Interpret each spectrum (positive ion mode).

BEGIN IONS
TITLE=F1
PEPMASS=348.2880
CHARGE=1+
58.0656 2 C3H8N+
67.9009 2
91.0543 15 C7H7+
96.8982 1
136.0611 5
200.8326 1
256.2259 16 C15H30NO2+ loss of C7H8
348.2881 100 C22H38NO2+ (precursor)
END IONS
Ion C22H38NO2+, likely [M]+ of C22H38NO2; structure open. Likely class: Benzene and substituted derivatives. Confidence 0.95. It comes off at 15.2 min.
Candidates for C22H38NO2 [M]+, with the chance of each: 16% C[N+](C)(CCCCCCCCCCCCC(=O)O)Cc1ccccc1 (in silico) | 7% Benzyl-(1-methoxycarbonyl-undecyl)-dimethyl-ammonium, CCCCCCCCCCC(C(=O)OC)[N+](C)(C)Cc1ccccc1 | 77% none of these

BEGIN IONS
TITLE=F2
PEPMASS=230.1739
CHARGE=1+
83.0855 4
149.1318 14 C11H17+ loss of CH7NO3
166.1583 19 C11H20N+ loss of CH2O2 + H2O
167.1422 9 C11H19O+ loss of CH5NO2
184.1686 9 C11H22NO+ loss of CH2O2
194.1529 5 C12H20NO+ loss of 2 H2O
212.1635 100 C12H22NO2+ loss of H2O
213.1474 3
END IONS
Ion C12H24NO3+, likely [M+H]+ of C12H23NO3; structure open. Likely class: Fatty Acyls. Confidence 0.98. It comes off at 13.3 min.
Candidates for C12H23NO3 [M+H]+, with the chance of each: 21% 12-amino-12-oxododecanoic acid, NC(=O)CCCCCCCCCCC(=O)O (in silico) | 79% none of these

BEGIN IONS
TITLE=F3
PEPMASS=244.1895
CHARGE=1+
81.0701 5 C6H9+
83.0857 3
163.1474 13 C12H19+ loss of CH7NO3
173.1316 5 C13H17+ loss of H9NO3
180.1738 24 C12H22N+ loss of CH2O2 + H2O
181.1578 7 C12H21O+ loss of CH5NO2
198.1843 9 C12H24NO+ loss of CH2O2
208.1687 7 C13H22NO+ loss of 2 H2O
226.1791 100 C13H24NO2+ loss of H2O
227.1629 3
END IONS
Ion C13H26NO3+, likely [M+H]+ of C13H25NO3; structure open. Confidence 0.98. It comes off at 14.2 min.
Candidates for C13H25NO3 [M+H]+, with the chance of each: 21% 13-amino-13-oxotridecanoic acid, NC(=O)CCCCCCCCCCCC(=O)O (in silico) | 79% none of these

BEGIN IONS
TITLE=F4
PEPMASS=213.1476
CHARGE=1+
57.0341 12 C3H5O+
88.0757 3
93.0700 11 C7H9+
107.0853 3
109.1008 3
111.0800 3
119.0852 22 C9H11+ loss of C3H10O3
121.1008 17 C9H13+ loss of C3H8O3
135.1162 15 C10H15+ loss of C2H6O3
137.0954 12 C9H13O+ loss of C3H8O2
139.0745 6 C8H11O2+ loss of C4H10O
149.1320 21 C11H17+ loss of CH2O2 + H2O
153.1268 4
159.1159 12 C12H15+ loss of 3 H2O
167.1425 9 C11H19O+ loss of CH2O2
177.1264 28 C12H17O+ loss of 2 H2O
195.1372 100 C12H19O2+ loss of H2O
213.1460 10 C12H21O3+ (precursor)
END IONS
Ion C12H21O3+, likely [M+H]+ of C12H20O3; structure open. Confidence 0.84. It comes off at 14.6 min.

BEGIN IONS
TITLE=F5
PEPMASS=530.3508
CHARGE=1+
55.0547 5 C4H7+
57.0704 6 C4H9+
59.0498 8 C3H7O+
73.0651 6 C4H9O+
83.0221 4
83.0859 5 C6H11+
87.0442 9 C4H7O2+
89.0599 68 C4H9O2+
101.0959 21 C6H13O+
103.0389 100 C4H7O3+
103.0753 7 C5H11O2+
116.8381 4
133.0853 18 C6H13O3+
145.1215 26 C8H17O2+
147.0647 9 C6H11O4+
147.1005 6 C7H15O3+
175.0971 5 C8H15O4+
203.0280 4
260.0153 4
397.7860 4
474.2329 4
END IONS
Ion C24H52NO11+, likely [M+NH4]+ of C24H48O11; structure open. Likely class: Carboxylic acids and derivatives. Confidence 0.98. It comes off at 13.2 min.
Candidates for C24H48O11 [M+NH4]+, with the chance of each: 9% CCCCOCCOCCOCCOCCOCCOCCOCCOCCOCC(=O)OCC (in silico) | 5% CCOCCOCCOCCOCCOCCOCCOCCOCCOCC(=O)OC(C)(C)C | 86% none of these

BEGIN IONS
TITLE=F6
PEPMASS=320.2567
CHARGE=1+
58.0656 3 C3H8N+
64.9422 1
65.0549 1
67.8996 1
91.0542 15 C7H7+
132.0653 1
140.0261 1
228.1948 18 C13H26NO2+ loss of C7H8
320.2567 100 C20H34NO2+ (precursor)
END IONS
Ion C20H34NO2+, likely [M]+ of C20H34NO2; structure open. Likely class: Benzene and substituted derivatives. Confidence 0.94. It comes off at 13.7 min.
Candidates for C20H34NO2 [M]+, with the chance of each: 17% C[N+](C)(CCCCCCCCCCC(=O)O)Cc1ccccc1 (in silico) | 83% none of these

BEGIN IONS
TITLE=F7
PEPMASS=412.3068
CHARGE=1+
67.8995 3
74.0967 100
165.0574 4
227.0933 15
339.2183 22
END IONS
Unknown. It comes off at 15.2 min.

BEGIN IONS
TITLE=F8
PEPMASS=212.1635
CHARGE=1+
67.0547 8 C5H7+
69.0704 11 C5H9+
71.0494 5 C4H7O+
81.0702 13 C6H9+
83.0857 21 C6H11+
93.0698 14 C7H9+
95.0855 8 C7H11+
97.0646 7 C6H9O+
100.0757 8 C5H10NO+
107.0854 10 C8H11+
109.1008 6 C8H13+
111.0800 8 C7H11O+
114.0909 6 C6H12NO+ loss of C6H10O
121.1007 6 C9H13+ loss of C3H9NO2
125.1318 5 C9H17+ loss of C3H5NO2
149.1318 56 C11H17+ loss of CH5NO2
159.1159 7 C12H15+ loss of 2 H2O + NH3
166.1584 77 C11H20N+ loss of CH2O2
167.1421 24 C11H19O+ loss of CH3NO
184.1692 19 C11H22NO+ loss of CO
194.1525 12
212.1635 100 C12H22NO2+ (precursor)
END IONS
Composition C12H22NO2+; not identified further. Confidence 1.00. Possibly an in-source product of F2. It comes off at 13.3 min.

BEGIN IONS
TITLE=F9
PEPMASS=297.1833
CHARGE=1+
59.0497 9 C3H7O+
67.8966 8
89.0598 8
91.0544 8 C7H7+
95.0859 10 C7H11+
109.0645 11 C7H9O+
119.0852 100 C9H11+
123.0798 10 C8H11O+
147.0799 88 C10H11O+
148.0876 8
149.0952 23 C10H13O+
151.1111 11 C10H15O+
163.1114 45 C11H15O+
175.1112 10 C12H15O+
187.1107 12 C13H15O+
201.1263 46 C14H17O+ loss of C6H8O
254.1652 11 C18H22O+•
264.1501 29 C19H20O+•
269.1888 8 C19H25O+ loss of CO
279.1731 12 C20H23O+ loss of H2O
282.1606 10 C19H22O2+•
297.1838 42 C20H25O2+ (precursor)
END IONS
Composition C20H25O2+; not identified further. Confidence 1.00. It comes off at 13.0 min.

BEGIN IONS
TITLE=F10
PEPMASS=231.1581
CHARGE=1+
57.0704 5 C4H9+
67.0545 8 C5H7+
67.8965 3
69.0703 16 C5H9+
81.0702 14 C6H9+
83.0856 21 C6H11+
93.0699 11 C7H9+
95.0855 10 C7H11+
97.0647 11 C6H9O+
107.0852 8 C8H11+
109.1009 4 C8H13+
111.0802 11 C7H11O+
121.1010 5 C9H13+
125.1320 4 C9H17+
129.0903 3 C7H13O2+
135.1163 8 C10H15+ loss of C2H8O4
149.1318 100 C11H17+ loss of CH6O4
159.1156 14 C12H15+ loss of H8O4
167.1423 53 C11H19O+ loss of CH2O2 + H2O
177.1267 8 C12H17O+ loss of 3 H2O
195.1377 9 C12H19O2+ loss of 2 H2O
231.1579 43 C12H23O4+ (precursor)
END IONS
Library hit: Dodecanedioic acid; C12H22O4; [M+H]+; O=C(O)CCCCCCCCCCC(=O)O. In shorthand, FA 12:1;O2. Chain isomers are possible. Belongs to Lipids and lipid-like molecules / Fatty Acyls. It comes off at 15.0 min.

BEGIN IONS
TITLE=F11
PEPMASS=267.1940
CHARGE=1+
59.0496 10 C3H7O+
107.0852 8 C8H11+
119.0855 9 C9H11+
121.1008 11 C9H13+
133.1006 25 C10H13+
147.1160 21 C11H15+
149.1321 10 C11H17+
161.1320 22 C12H17+
163.1473 35 C12H19+
165.1270 9 C11H17O+
173.1320 19 C13H17+ loss of C3H10O3
177.1634 21 C13H21+ loss of C3H6O3
189.1627 48 C14H21+ loss of C2H6O3
191.1420 8 C13H19O+ loss of C3H8O2
203.1786 36 C15H23+ loss of CH2O2 + H2O
207.1739 27 C14H23O+ loss of C2H4O2
213.1629 28 C16H21+ loss of 3 H2O
220.9053 11
221.1886 26
231.1732 64 C16H23O+ loss of 2 H2O
249.1838 100 C16H25O2+ loss of H2O
267.1938 19 C16H27O3+ (precursor)
END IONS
Composition C16H27O3+; not identified further. Confidence 1.00. It comes off at 15.6 min.

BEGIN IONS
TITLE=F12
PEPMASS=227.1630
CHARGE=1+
67.0544 6 C5H7+
81.0701 23 C6H9+
83.0859 8 C6H11+
85.0649 10 C5H9O+
93.0699 13 C7H9+
95.0856 12 C7H11+
97.0647 15 C6H9O+
100.1120 9
107.0855 24 C8H11+
109.1011 6 C8H13+
111.0802 16 C7H11O+
121.1010 8 C9H13+
125.0960 21 C8H13O+
131.0851 13 C10H11+ loss of C3H12O3
133.1006 82 C10H13+ loss of C3H10O3
135.1161 17 C10H15+ loss of C3H8O3
149.1317 41 C11H17+ loss of C2H6O3
151.1111 12 C10H15O+ loss of C3H8O2
163.1471 21 C12H19+ loss of CH2O2 + H2O
173.1316 72 C13H17+ loss of 3 H2O
191.1419 38 C13H19O+ loss of 2 H2O
209.1524 100 C13H21O2+ loss of H2O
END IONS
Composition C13H23O3+; not identified further. Confidence 1.00. It comes off at 15.6 min.

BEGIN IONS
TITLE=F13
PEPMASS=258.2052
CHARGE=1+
59.9082 5
67.8965 8
67.8997 11
177.1624 10
194.1896 37 C13H24N+ loss of CH2O2 + H2O
212.2002 6 C13H26NO+ loss of CH2O2
240.1949 100 C14H26NO2+ loss of H2O
END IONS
Ion C14H28NO3+, likely [M+H]+ of C14H27NO3; structure open. Confidence 0.95. It comes off at 15.2 min.

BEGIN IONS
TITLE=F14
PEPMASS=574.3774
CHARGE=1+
55.0547 4
57.0703 5 C4H9+
59.0497 8 C3H7O+
73.0651 3
87.0442 12 C4H7O2+
89.0598 61 C4H9O2+
101.0961 21 C6H13O+
103.0389 100 C4H7O3+
103.0751 9 C5H11O2+
117.0909 4
133.0853 18 C6H13O3+
145.1214 17 C8H17O2+
147.0644 9 C6H11O4+
177.1123 4
189.1480 3
END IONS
Ion C26H56NO12+, likely [M+NH4]+ of C26H52O12; structure open. Likely class: Carboxylic acids and derivatives. Confidence 1.00. It comes off at 13.3 min.
Candidates for C26H52O12 [M+NH4]+, with the chance of each: 10% CCOCCOCCOCCOCCOCCOCCOCCOCCOCCOCC(=O)OC(C)(C)C | 8% CCCCOCCOCCOCCOCCOCCOCCOCCOCCOCCOCC(=O)OCC (in silico) | 5% CCCCCCOCCOCCOCCOCCOCCOCCOCCOCCOCCOCC(=O)O | 77% none of these

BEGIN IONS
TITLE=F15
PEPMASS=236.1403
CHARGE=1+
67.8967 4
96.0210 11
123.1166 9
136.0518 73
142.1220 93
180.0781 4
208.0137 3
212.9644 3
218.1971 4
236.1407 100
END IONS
No confident match or formula. It comes off at 13.6 min.

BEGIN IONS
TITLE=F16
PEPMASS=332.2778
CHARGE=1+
60.0449 5 C2H6NO+
98.9843 6
128.0700 5 C6H10NO2+
146.0806 6 C6H12NO3+
252.2310 4 C16H30NO+ loss of C2H8O3
270.2404 6
278.2461 13
296.2568 55 C18H34NO2+ loss of 2 H2O
314.2675 51 C18H36NO3+ loss of H2O
332.2779 100 C18H38NO4+ (precursor)
END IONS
Ion C18H38NO4+, likely [M+H]+ of C18H37NO4; structure open. Confidence 0.98. It comes off at 15.2 min.
Candidates for C18H37NO4 [M+H]+, with the chance of each: 21% CCCCCCCCCCCCC(O)C1NC(CO)C(O)C1O | 18% batzellaside A, CCCCCCCCCCC(O)CC1CC(O)C(O)C(CO)N1 | 7% 1-dodecyl-2-(hydroxymethyl)piperidine-3,4,5-triol, CCCCCCCCCCCCN1CC(O)C(O)C(O)C1CO | 3% CCCCCCCCCCC(O)CC1NC(CO)C(O)CC1O (in silico) | 51% none of these

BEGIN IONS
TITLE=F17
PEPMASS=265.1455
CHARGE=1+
57.0704 28 C4H9+
71.0859 32 C5H11+
135.0105 100 C4H7O3S+
153.0209 79 C4H9O4S+
END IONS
Ion C12H25O4S+, likely [M+H]+ of C12H24O4S; structure open. Confidence 0.97. It comes off at 15.5 min.

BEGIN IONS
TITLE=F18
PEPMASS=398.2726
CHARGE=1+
57.0704 8 C4H9+
59.0496 19 C3H7O+
87.0442 21 C4H7O2+
89.0598 71 C4H9O2+
90.0630 8
101.0960 25 C6H13O+
102.0996 5
103.0389 100 C4H7O3+
103.0753 27 C5H11O2+
104.0423 10
117.0908 5 C6H13O2+
129.0191 4
131.0696 5 C6H11O3+
133.0855 9 C6H13O3+
145.1218 8 C8H17O2+
146.1249 5
147.0643 5 C6H11O4+
147.1012 9 C7H15O3+
213.8429 5
297.2150 5
361.6635 4
END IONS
Ion C18H40NO8+, likely [M+NH4]+ of C18H36O8; structure open. Likely class: Carboxylic acids and derivatives. Confidence 0.99. It comes off at 13.0 min.

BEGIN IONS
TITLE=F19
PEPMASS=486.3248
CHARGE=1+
55.0549 8 C4H7+
57.0703 10 C4H9+
59.0497 9 C3H7O+
83.0858 3
87.0441 9 C4H7O2+
89.0599 64 C4H9O2+
101.0961 22 C6H13O+
103.0389 100 C4H7O3+
103.0753 17 C5H11O2+
117.0909 5 C6H13O2+
121.0858 4 C5H13O3+
131.0699 3
133.0855 18 C6H13O3+
145.1215 26 C8H17O2+
147.0647 12 C6H11O4+
147.1010 5 C7H15O3+
177.1119 3
189.1481 5 C10H21O3+
END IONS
Ion C22H48NO10+, likely [M+NH4]+ of C22H44O10; structure open. Likely class: Carboxylic acids and derivatives. Confidence 0.99. It comes off at 13.1 min.

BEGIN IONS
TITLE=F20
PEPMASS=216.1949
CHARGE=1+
55.0546 9 C4H7+
57.0703 10 C4H9+
69.0701 13 C5H9+
71.0858 11 C5H11+
81.0700 24 C6H9+
83.0857 44 C6H11+
95.0855 16 C7H11+
97.0646 13 C6H9O+
97.1013 34 C7H13+
107.0852 16 C8H11+
109.1011 5 C8H13+
111.0800 14 C7H11O+
114.0909 5 C6H12NO+
121.1008 19 C9H13+ loss of C3H13NO2
125.0956 11
139.1111 6 C9H15O+ loss of C3H11NO
151.9385 14
163.1473 100 C12H19+ loss of 2 H2O + NH3
181.1579 57 C12H21O+ loss of H2O + NH3
192.9764 19
198.1843 24 C12H24NO+ loss of H2O
216.1957 5 C12H26NO2+ (precursor)
END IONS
Composition C12H26NO2+; not identified further. Confidence 1.00. It comes off at 13.4 min.

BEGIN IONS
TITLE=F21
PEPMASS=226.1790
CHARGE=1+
57.0704 5 C4H9+
67.0546 6 C5H7+
81.0701 19 C6H9+
83.0857 19 C6H11+
93.0701 5 C7H9+
95.0856 16 C7H11+
97.0650 5 C6H9O+
97.1012 11 C7H13+
107.0854 12 C8H11+
111.0802 7 C7H11O+
114.0913 5 C6H12NO+
121.1009 13 C9H13+
124.1117 7 C8H14N+
138.1270 5 C9H16N+ loss of C4H8O2
163.1474 45 C12H19+ loss of CH5NO2
173.1319 11 C13H17+ loss of 2 H2O + NH3
180.1739 78 C12H22N+ loss of CH2O2
181.1579 18 C12H21O+ loss of CH3NO
190.1582 6 C13H20N+ loss of 2 H2O
198.1844 15 C12H24NO+ loss of CO
208.1685 8 C13H22NO+ loss of H2O
226.1791 100 C13H24NO2+ (precursor)
END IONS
Composition C13H24NO2+; not identified further. Confidence 1.00. It comes off at 14.2 min.

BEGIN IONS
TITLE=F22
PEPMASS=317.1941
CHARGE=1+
67.9034 4
69.0700 5 C5H9+
81.0702 3
83.0496 6 C5H7O+
95.0856 5 C7H11+
97.0642 4
101.0596 74 C5H9O2+
107.0852 4 C8H11+
107.1211 3
109.1005 3
111.0439 100 C6H7O2+
129.0542 78 C6H9O3+
135.1164 49 C10H15+
147.0646 23 C6H11O4+
153.1266 74 C10H17O+
171.1373 27 C10H19O2+
241.1731 3
281.1733 12 C16H25O4+ loss of 2 H2O
317.1904 5
END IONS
Ion C16H29O6+, likely [M+H]+ of C16H28O6; structure open. Confidence 0.96. It comes off at 15.8 min.

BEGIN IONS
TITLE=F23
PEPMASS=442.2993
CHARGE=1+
55.0547 4
57.0705 5 C4H9+
59.0495 5 C3H7O+
73.0650 4 C4H9O+
74.0967 6
83.0857 3
87.0442 15 C4H7O2+
89.0598 60 C4H9O2+
101.0960 20 C6H13O+
103.0389 100 C4H7O3+
103.0753 32 C5H11O2+
117.0909 4
131.0703 7 C6H11O3+
133.0853 20 C6H13O3+
145.1218 25 C8H17O2+
147.0643 12 C6H11O4+
147.1011 6 C7H15O3+
154.9880 3
177.1112 5 C8H17O4+
189.1478 7 C10H21O3+
201.9944 4
207.1215 4 C9H19O5+
END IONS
Ion C20H44NO9+, likely [M+NH4]+ of C20H40O9; structure open. Likely class: Carboxylic acids and derivatives. Confidence 0.99. It comes off at 13.0 min.

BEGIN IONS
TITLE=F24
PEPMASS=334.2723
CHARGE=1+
50.9804 1
58.0656 1 C3H8N+
67.9001 1
74.0965 1 C4H12N+
91.0543 17 C7H7+
107.0019 1
242.2104 18 C14H28NO2+ loss of C7H8
334.2725 100 C21H36NO2+ (precursor)
END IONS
Ion C21H36NO2+, likely [M]+ of C21H36NO2; structure open. Likely class: Benzene and substituted derivatives. Confidence 0.98. It comes off at 14.5 min.
Candidates for C21H36NO2 [M]+, with the chance of each: 20% C[N+](C)(CCCCCCCCCCCC(=O)O)Cc1ccccc1 (in silico) | 80% none of these

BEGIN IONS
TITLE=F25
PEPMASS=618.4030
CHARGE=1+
55.0548 6 C4H7+
57.0704 6 C4H9+
59.0495 4
67.9380 5
83.0857 3
87.0440 12 C4H7O2+
89.0598 60 C4H9O2+
101.0959 16 C6H13O+
103.0389 100 C4H7O3+
103.0750 5 C5H11O2+
117.0907 6 C6H13O2+
131.0699 6 C6H11O3+
133.0854 18 C6H13O3+
145.1217 18 C8H17O2+
147.0643 5 C6H11O4+
177.1118 3
605.7666 3
END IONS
Ion C28H60NO13+, likely [M+NH4]+ of C28H56O13; structure open. Likely class: Carboxylic acids and derivatives. Confidence 0.99. It comes off at 13.4 min.
Candidates for C28H56O13 [M+NH4]+, with the chance of each: 5% CCOCCOCCOCCOCCOCCOCCOCCOCCOCCOCCOCC(=O)OC(C)(C)C | 4% CCCCOCCOCCOCCOCCOCCOCCOCCOCCOCCOCCOCCOC(C)=O | 3% CCCCCCOCCOCCOCCOCCOCCOCCOCCOCCOCCOCCOCC(=O)O | 88% none of these

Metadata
Sample origin: Rhodococcus fascians
Mass spectrometer: Q Exactive Plus
Preparation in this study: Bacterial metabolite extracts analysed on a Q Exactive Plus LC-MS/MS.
Setting: Wadden Sea isolate
Material: bacterial metabolite extract
Project: microbeMASST submission MPI Bremen
